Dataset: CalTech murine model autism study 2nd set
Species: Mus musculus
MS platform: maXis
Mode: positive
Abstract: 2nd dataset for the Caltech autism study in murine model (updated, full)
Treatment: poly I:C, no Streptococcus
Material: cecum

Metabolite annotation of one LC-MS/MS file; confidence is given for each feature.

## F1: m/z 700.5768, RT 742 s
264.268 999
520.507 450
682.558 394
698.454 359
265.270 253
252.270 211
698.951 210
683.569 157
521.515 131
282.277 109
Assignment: Unassigned.

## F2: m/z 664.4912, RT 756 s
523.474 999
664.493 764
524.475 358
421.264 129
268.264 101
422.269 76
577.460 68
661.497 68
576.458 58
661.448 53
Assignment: PE 30:0, C35H70NO8P, [M+H]+; phosphatidylethanolamine by its class-specific fragments.
Assigned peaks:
- 664.493 C35H71NO8P+ precursor
- 577.460 C32H66O6P+ (loss of C3H5NO2)
- 268.264 C17H34NO+

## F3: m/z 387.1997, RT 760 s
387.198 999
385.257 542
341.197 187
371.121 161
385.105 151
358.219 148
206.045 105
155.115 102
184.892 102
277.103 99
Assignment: Unknown.

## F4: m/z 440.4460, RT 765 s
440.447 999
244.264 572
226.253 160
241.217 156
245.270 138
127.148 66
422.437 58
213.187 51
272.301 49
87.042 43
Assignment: Ion formula C28H58NO2+; adduct and structure open.
Assigned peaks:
- 440.447 C28H58NO2+ precursor
- 422.437 C28H56NO+ (loss of H2O)
- 244.264 C15H34NO+
- 226.253 C15H32N+
- 127.148 C9H19+

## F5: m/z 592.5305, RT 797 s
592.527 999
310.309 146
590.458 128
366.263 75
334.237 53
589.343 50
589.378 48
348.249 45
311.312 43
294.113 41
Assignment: Unknown.

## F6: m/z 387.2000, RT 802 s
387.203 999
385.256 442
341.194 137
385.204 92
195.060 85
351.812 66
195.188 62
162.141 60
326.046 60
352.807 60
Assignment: No annotation.

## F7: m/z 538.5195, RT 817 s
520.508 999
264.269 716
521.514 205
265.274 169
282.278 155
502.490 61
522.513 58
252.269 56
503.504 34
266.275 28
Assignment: Fragments are those of a ceramide. Mass fits Cer 18:1;O2/16:0, C34H67NO3, as [M+H]+.
Assigned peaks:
- 520.508 C34H66NO2+ (loss of H2O)
- 264.269 C18H34N+
- 252.269 C17H34N+

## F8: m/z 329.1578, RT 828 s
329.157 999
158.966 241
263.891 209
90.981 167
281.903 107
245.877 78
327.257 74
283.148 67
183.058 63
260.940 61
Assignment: No confident match or formula.

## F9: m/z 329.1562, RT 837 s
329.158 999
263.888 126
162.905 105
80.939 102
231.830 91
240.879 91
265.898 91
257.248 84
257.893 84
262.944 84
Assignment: Unknown.

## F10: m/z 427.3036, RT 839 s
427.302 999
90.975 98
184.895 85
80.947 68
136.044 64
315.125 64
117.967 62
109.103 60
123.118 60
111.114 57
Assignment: No confident match or formula.

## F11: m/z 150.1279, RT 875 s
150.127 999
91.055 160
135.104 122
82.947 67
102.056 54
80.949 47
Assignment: Ion formula C10H16N+; adduct and structure open.
Assigned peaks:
- 150.127 C10H16N+ precursor
- 135.104 C9H13N+•
- 91.055 C7H7+ (loss of C3H9N)
